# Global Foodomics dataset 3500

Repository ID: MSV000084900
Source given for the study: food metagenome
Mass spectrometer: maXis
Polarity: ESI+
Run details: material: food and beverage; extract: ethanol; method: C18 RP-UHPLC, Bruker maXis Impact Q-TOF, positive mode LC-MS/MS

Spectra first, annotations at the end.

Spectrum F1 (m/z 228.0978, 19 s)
209.129	8
182.093	4	C8H12N3O2+ (CH2O2 lost)
156.077	12	C6H10N3O2+ (C3H4O2 lost)
154.073	5
142.087	22	C7H12NO2+ (C2H2N2O2 lost)
137.045	5
125.072	8
112.050	9	C4H6N3O+
111.073	4
110.071	100	C5H8N3+
93.045	6	C5H5N2+
84.081	5	C5H10N+
83.060	6	C4H7N2+
70.066	6
Spectrum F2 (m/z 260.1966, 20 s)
184.073	5
147.075	2
133.105	3
132.102	100	C6H14NO2+
130.049	8	C5H8NO3+
125.000	6
104.108	2
86.097	70	C5H12N+
84.081	10	C5H10N+
Spectrum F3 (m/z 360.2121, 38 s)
247.128	20	C10H19N2O5+
187.089	12
185.164	56	C10H21N2O+
185.057	14	C10H7N3O+•
183.149	28	C10H19N2O+
175.117	14
159.111	13	C7H15N2O2+
148.061	31	C5H10NO4+
130.049	15	C5H8NO3+
129.102	82
110.071	13	C5H8N3+
86.096	100	C5H12N+
84.081	48	C5H10N+
72.081	22	C4H10N+
Spectrum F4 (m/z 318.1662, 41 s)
203.102	16	C8H15N2O4+
201.123	100	C9H17N2O3+
183.113	15	C9H15N2O2+
158.096	13	C11H12N+
156.102	34	C8H14NO2+
141.102	29	C7H13N2O+
141.065	18	C6H9N2O2+
129.102	39
120.080	20
116.071	31	C5H10NO2+
110.071	19	C5H8N3+
102.054	14	C4H8NO2+
86.097	47	C5H12N+
84.082	16
Spectrum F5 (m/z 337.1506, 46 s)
205.099	4
200.070	5	C12H10NO2+
177.102	33	C10H13N2O+
175.119	5	C6H15N4O2+
175.086	5	C10H11N2O+
136.077	5
130.062	4	C4H8N3O2+
129.101	10
121.084	10
120.081	100
110.071	14	C5H8N3+
86.097	4
84.081	5	C5H10N+
70.066	4
Spectrum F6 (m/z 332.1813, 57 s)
217.118	48	C9H17N2O4+
187.107	100	C8H15N2O3+
173.092	35	C7H13N2O3+
155.081	48	C7H11N2O2+
142.085	50	C7H12NO2+
132.101	39	C6H14NO2+
130.086	16	C6H12NO2+
129.101	21
127.086	26	C6H11N2O+
110.069	16
102.055	36	C4H8NO2+
86.097	54	C5H12N+
84.044	19	C4H6NO+
70.066	19	C4H8N+
Spectrum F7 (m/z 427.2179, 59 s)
330.166	11	C14H24N3O6+ (C5H7NO lost)
295.125	5	C9H19N4O7+
216.143	13
215.139	100	C10H19N2O3+
213.086	22	C9H13N2O4+
185.092	30	C8H13N2O3+
169.097	6	C8H13N2O2+
144.064	11	C6H10NO3+
141.102	6	C7H13N2O+
136.075	30	C8H10NO+
129.102	15
86.097	7	C5H12N+
84.081	8	C5H10N+
70.066	15
Spectrum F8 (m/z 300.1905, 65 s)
229.154	100	C11H21N2O3+ (C3H5NO lost)
183.148	14	C10H19N2O+
175.119	16
156.078	25
141.102	14	C7H13N2O+
136.061	38	C4H10NO4+
129.102	33
120.079	12
116.070	11	C5H10NO2+
110.072	33	C5H8N3+
86.097	24	C5H12N+
84.081	28	C5H10N+
84.044	10	C4H6NO+
70.066	37
Spectrum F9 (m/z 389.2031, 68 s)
243.132	16	C11H19N2O4+
231.098	22
230.138	14	C11H20NO4+
203.137	25
197.127	17	C10H17N2O2+
195.077	13	C9H11N2O3+
187.071	71	C7H11N2O4+
167.080	15	C8H11N2O2+
159.076	100	C6H11N2O3+
141.066	63	C6H9N2O2+
132.101	68	C6H14NO2+
102.055	40	C4H8NO2+
86.097	28	C5H12N+
84.044	19	C4H6NO+
Spectrum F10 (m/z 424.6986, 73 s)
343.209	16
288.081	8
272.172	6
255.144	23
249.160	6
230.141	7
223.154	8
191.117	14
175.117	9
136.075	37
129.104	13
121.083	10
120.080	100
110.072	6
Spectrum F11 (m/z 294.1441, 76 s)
188.070	70	C11H10NO2+
166.086	60	C9H12NO2+
159.091	18	C10H11N2+
146.059	31	C9H8NO+
136.075	100	C8H10NO+
132.081	12	C9H10N+
130.065	13	C9H8N+
129.101	14
120.080	96
119.048	16	C6H5N3+•
113.071	11	C5H9N2O+
110.071	18	C5H8N3+
86.097	17	C5H12N+
84.081	11	C5H10N+
Spectrum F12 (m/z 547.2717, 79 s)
416.181	19	C21H26N3O6+
399.151	12
371.155	12	C15H23N4O7+
346.142	13
345.140	58	C13H21N4O7+
328.112	35	C13H18N3O7+
313.149	13
244.094	18
217.100	14
216.098	100	C8H14N3O4+
214.082	15	C8H12N3O4+
199.072	17	C9H7N6+
173.092	12	C7H13N2O3+
129.067	18

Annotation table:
F1 (228.0978): Likely formula C9H13N3O4 ([M+H]+, ion C9H14N3O4+).
F2 (260.1966): Likely formula C12H25N3O3 ([M+H]+, ion C12H26N3O3+).
F3 (360.2121): Likely formula C16H29N3O6 ([M+H]+, ion C16H30N3O6+).
F4 (318.1662): Likely formula C13H23N3O6 ([M+H]+, ion C13H24N3O6+).
Structure candidates for C13H23N3O6 [M+H]+, most likely first: Asp-Leu-Ala, CC(C)CC(NC(=O)C(N)CC(=O)O)C(=O)NC(C)C(=O)O: 0.07; Asp-Ile-Ala, CCC(C)C(NC(=O)C(N)CC(=O)O)C(=O)NC(C)C(=O)O: 0.05; other: 0.88
F5 (337.1506): Likely formula C15H20N4O5 ([M+H]+, ion C15H21N4O5+).
F6 (332.1813): Likely formula C14H25N3O6 ([M+H]+, ion C14H26N3O6+).
Structure candidates for C14H25N3O6 [M+H]+, most likely first: Glu-Ala-Ile, CCC(C)C(NC(=O)C(C)NC(=O)C(N)CCC(=O)O)C(=O)O: 0.08; Glu-Ala-Leu, CC(C)CC(NC(=O)C(C)NC(=O)C(N)CCC(=O)O)C(=O)O: 0.03; other: 0.89
F7 (427.2179): Likely formula C19H30N4O7 ([M+H]+, ion C19H31N4O7+).
Structure candidates for C19H30N4O7 [M+H]+, most likely first: CC(C)C(NC(=O)C1CCCN1C(=O)C(CC(=O)O)NC(=O)C1CCCN1)C(=O)O (in silico): 0.16; other: 0.84
F8 (300.1905): Likely formula C14H25N3O4 ([M+H]+, ion C14H26N3O4+).
Structure candidates for C14H25N3O4 [M+H]+, most likely first: Ala-Pro-Ile, CCC(C)C(NC(=O)C1CCCN1C(=O)C(C)N)C(=O)O: 0.14; Ala-Pro-Leu, CC(C)CC(NC(=O)C1CCCN1C(=O)C(C)N)C(=O)O: 0.05; other: 0.81
F9 (389.2031): Likely formula C16H28N4O7 ([M+H]+, ion C16H29N4O7+).
F10 (424.6986): Unassigned.
F11 (294.1441): Likely formula C14H19N3O4 ([M+H]+, ion C14H20N3O4+).
F12 (547.2717): Likely formula C22H38N6O10 ([M+H]+, ion C22H39N6O10+).
Structure candidates for C22H38N6O10 [M+H]+, most likely first: CC(C)CC(NC(=O)C(C)NC(=O)C(CCC(=O)O)NC(=O)C(CC(N)=O)NC(=O)C(N)C(C)O)C(=O)O (in silico): 0.06; CCC(C)C(NC(=O)C(C)NC(=O)C(CCC(=O)O)NC(=O)C(CC(N)=O)NC(=O)C(N)C(C)O)C(=O)O (in silico): 0.04; other: 0.90
